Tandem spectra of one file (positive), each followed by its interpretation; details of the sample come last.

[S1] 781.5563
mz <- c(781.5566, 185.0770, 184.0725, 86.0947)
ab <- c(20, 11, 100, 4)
Not annotated. tR 4.2 min.

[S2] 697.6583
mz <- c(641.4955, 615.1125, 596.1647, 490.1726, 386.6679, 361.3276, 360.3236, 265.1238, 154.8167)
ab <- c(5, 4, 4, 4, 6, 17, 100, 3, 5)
Ion formula C44H86N2NaO2+; adduct and structure open. This ion alone may not settle the call. Estimated probability 0.96. tR 3.6 min.
Peaks: 360.3236 C22H43NNaO+

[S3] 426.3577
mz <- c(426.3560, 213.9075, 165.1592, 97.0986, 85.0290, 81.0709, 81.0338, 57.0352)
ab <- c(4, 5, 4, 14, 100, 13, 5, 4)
Ion formula C25H48NO4+; adduct and structure open. Likely class: Fatty Acyls. Estimated probability 0.99. tR 1.6 min.
Peaks: 426.3560 C25H48NO4+ (precursor); 85.0290 C4H5O2+; 81.0338 C5H5O+

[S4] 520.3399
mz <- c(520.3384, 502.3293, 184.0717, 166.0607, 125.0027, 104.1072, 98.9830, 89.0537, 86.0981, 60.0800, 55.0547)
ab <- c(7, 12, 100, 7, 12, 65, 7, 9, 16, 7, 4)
Lipid: LPC 18:2 (C26H50NO7P, [M+H]+). Double-bond position and branching are not determined. tR 1.2 min.
Peaks: 520.3384 C26H51NO7P+ (precursor); 502.3293 C26H49NO6P+; 104.1072 C5H14NO+; 60.0800 C3H10N+

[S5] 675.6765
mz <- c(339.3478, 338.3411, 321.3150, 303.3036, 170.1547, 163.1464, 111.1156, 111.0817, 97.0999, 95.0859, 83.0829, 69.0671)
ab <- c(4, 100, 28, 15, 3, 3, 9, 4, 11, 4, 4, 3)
Ion formula C44H87N2O2+; adduct and structure open. Estimated probability 0.98. tR 3.6 min.
Peaks: 338.3411 C22H44NO+; 321.3150 C22H41O+; 303.3036 C22H39+; 95.0859 C7H11+

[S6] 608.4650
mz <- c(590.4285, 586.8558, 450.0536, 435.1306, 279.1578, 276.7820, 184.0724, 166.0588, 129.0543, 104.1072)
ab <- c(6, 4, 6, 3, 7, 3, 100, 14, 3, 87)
Level 3: LPC 24:0 | C32H66NO7P | [M+H]+. tR 4.0 min.
Peaks: 279.1578 C16H23O4+; 184.0724 C5H15NO4P+; 104.1072 C5H14NO+

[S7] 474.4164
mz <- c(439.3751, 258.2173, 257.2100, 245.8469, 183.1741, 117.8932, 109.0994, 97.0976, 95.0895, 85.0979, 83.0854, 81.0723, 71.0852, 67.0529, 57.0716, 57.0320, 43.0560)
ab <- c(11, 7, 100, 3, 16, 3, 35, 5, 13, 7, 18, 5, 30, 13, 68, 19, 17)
Fragments are those of a diacylglycerol. Mass fits DG 12:0_12:0, C27H52O5, as [M+NH4]+. tR 4.2 min.
Peaks: 257.2100 C15H29O3+; 183.1741 C12H23O+; 83.0854 C6H11+; 71.0852 C5H11+

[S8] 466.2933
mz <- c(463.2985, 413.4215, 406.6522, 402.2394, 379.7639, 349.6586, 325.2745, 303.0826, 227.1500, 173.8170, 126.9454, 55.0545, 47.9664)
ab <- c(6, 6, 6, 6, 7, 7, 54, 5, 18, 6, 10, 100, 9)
[M+H]+ of LPE 17:1, C22H44NO7P (rule-based lipid annotation). tR 1.2 min.
Peaks: 402.2394 C20H37NO5P+; 325.2745 C20H37O3+; 55.0545 C4H7+

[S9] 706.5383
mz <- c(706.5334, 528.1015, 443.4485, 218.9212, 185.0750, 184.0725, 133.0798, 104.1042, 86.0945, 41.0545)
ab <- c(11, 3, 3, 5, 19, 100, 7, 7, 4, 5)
PC 30:0, C38H76NO8P, [M+H]+; phosphatidylcholine by its class-specific fragments. tR 4.8 min.
Peaks: 706.5334 C38H77NO8P+ (precursor); 184.0725 C5H15NO4P+

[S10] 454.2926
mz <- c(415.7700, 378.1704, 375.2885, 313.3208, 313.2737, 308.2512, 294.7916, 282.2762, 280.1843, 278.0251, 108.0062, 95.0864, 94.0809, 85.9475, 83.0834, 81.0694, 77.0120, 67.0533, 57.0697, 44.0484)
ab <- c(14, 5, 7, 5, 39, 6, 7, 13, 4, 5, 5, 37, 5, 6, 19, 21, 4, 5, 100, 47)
lysophosphatidylethanolamine; LPE 16:0; C21H44NO7P; [M+H]+. tR 1.5 min.
Peaks: 313.2737 C19H37O3+; 95.0864 C7H11+; 81.0694 C6H9+; 67.0533 C5H7+; 57.0697 C4H9+

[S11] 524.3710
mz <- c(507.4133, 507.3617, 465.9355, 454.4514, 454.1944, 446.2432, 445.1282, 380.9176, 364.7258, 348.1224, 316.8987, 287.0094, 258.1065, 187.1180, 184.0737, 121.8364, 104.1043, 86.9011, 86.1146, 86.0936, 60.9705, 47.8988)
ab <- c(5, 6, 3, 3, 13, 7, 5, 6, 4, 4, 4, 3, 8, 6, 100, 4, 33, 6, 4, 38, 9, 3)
Ion formula C26H55NO7P+; adduct and structure open. Likely class: Glycerophospholipids. Estimated probability 1.00. tR 2.4 min.
Peaks: 184.0737 C5H15NO4P+

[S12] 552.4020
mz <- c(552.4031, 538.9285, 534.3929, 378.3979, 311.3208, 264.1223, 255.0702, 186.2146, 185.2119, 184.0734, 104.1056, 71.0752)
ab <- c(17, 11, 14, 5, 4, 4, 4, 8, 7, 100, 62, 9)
LPC 20:0, C28H58NO7P, [M+H]+; lysophosphatidylcholine by its class-specific fragments. tR 3.0 min.
Peaks: 552.4031 C28H59NO7P+ (precursor); 534.3929 C28H57NO6P+; 184.0734 C5H15NO4P+

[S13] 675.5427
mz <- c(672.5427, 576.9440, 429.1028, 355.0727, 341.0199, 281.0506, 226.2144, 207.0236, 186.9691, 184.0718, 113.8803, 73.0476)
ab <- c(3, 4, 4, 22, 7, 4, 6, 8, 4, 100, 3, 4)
Lipid: SM 32:1;O2 (C37H75N2O6P, [M+H]+). tR 4.1 min.

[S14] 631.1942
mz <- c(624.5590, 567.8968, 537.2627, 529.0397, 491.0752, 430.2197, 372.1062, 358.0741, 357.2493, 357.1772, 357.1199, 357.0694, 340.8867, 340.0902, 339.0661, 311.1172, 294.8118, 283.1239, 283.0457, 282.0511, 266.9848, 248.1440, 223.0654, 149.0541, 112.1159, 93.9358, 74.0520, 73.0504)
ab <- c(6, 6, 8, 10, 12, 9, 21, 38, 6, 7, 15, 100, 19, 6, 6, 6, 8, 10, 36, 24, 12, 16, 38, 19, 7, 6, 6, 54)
Not annotated. tR 3.3 min.

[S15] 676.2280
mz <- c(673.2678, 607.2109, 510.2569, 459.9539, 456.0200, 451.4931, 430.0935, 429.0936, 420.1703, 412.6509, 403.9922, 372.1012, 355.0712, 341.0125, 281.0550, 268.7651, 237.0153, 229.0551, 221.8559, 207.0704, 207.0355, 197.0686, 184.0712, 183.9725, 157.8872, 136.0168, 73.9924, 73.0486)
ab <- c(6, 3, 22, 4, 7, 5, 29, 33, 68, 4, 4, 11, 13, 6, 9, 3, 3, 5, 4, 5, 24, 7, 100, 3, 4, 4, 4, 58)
Unknown. tR 4.1 min.

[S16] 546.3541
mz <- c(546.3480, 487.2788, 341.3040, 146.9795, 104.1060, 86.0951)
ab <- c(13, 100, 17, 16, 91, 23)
C26H54NO7P, seen as [M+Na]+: LPC 18:0. Compound class: lysophosphatidylcholine. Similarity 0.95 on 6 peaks. tR 2.1 min.
Peaks: 546.3480 C26H54NNaO7P+ (precursor); 487.2788 C23H45NaO7P+; 341.3040 C21H41O3+; 104.1060 C5H14NO+

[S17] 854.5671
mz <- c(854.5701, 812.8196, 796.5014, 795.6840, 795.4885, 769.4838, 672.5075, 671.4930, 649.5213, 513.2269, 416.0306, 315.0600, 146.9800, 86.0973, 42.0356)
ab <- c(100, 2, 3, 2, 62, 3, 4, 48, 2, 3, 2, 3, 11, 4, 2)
C48H82NNaO8P+; most likely C48H82NO8P as [M+Na]+. No structure assigned. Likely class: Glycerophospholipids. Estimated probability 0.94. tR 4.8 min.
Peaks: 854.5701 C48H82NNaO8P+ (precursor); 795.4885 C45H73NaO8P+; 315.0600 C11H17NaO7P+; 86.0973 C5H12N+

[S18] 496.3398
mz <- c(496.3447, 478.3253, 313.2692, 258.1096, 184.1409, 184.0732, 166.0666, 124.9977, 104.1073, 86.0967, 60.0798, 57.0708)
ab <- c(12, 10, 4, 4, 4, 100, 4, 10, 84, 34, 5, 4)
Fragments are those of a lysophosphatidylcholine. Mass fits LPC 16:0, C24H50NO7P, as [M+H]+. tR 1.4 min.
Peaks: 496.3447 C24H51NO7P+ (precursor); 184.0732 C5H15NO4P+; 104.1073 C5H14NO+; 86.0967 C5H12N+; 60.0798 C3H10N+; 57.0708 C4H9+

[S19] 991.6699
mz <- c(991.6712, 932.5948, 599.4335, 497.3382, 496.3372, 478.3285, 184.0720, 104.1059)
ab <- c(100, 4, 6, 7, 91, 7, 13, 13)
Ion formula C48H101N2O14P2+; adduct and structure open. Likely class: Glycerophospholipids. Estimated probability 0.98. tR 1.4 min.
Peaks: 991.6712 C48H101N2O14P2+ (precursor); 932.5948 C45H92NO14P2+; 184.0720 C9H12O4+•; 104.1059 C5H14NO+

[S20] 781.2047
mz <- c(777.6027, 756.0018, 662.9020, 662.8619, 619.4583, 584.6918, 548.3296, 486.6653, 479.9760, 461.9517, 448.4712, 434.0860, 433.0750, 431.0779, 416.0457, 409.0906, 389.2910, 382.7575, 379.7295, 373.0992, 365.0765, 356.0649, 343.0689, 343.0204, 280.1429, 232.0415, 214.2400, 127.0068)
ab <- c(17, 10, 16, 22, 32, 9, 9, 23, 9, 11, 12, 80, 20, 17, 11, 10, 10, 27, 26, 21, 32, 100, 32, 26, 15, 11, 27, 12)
Unknown. tR 4.1 min.

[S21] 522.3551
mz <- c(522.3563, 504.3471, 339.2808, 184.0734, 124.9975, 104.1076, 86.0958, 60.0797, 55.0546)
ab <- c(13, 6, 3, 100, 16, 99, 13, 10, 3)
LPC 18:1, C26H52NO7P, [M+H]+; lysophosphatidylcholine by its class-specific fragments. tR 1.6 min.
Peaks: 522.3563 C26H53NO7P+ (precursor); 184.0734 C5H15NO4P+; 104.1076 C5H14NO+; 86.0958 C5H12N+

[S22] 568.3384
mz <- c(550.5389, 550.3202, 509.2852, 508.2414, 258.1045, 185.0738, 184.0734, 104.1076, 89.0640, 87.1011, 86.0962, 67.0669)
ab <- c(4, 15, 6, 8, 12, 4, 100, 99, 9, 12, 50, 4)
Level 3: LPC 22:6 | C30H50NO7P | [M+H]+. The chain is known only by its carbons and double bonds. tR 1.1 min.
Peaks: 184.0734 C5H15NO4P+; 104.1076 C5H14NO+; 86.0962 C5H12N+

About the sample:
Source: Mus musculus
Preparation in this study: Plasma lipidomics by CSH column LC-QTOF (Agilent 6530B), positive mode, MS/MS of pooled samples.
Health: non-diabetic
Strain: NOD
Material: plasma
Method: CSH lipidomics, positive mode, MS/MS, Agilent 6530B QTOF
Data set: Metabolomics Workbench ST000075 - GNPS - Combined Metabolomics and Lipidomics of Type 1 Diabetes (QTOF)
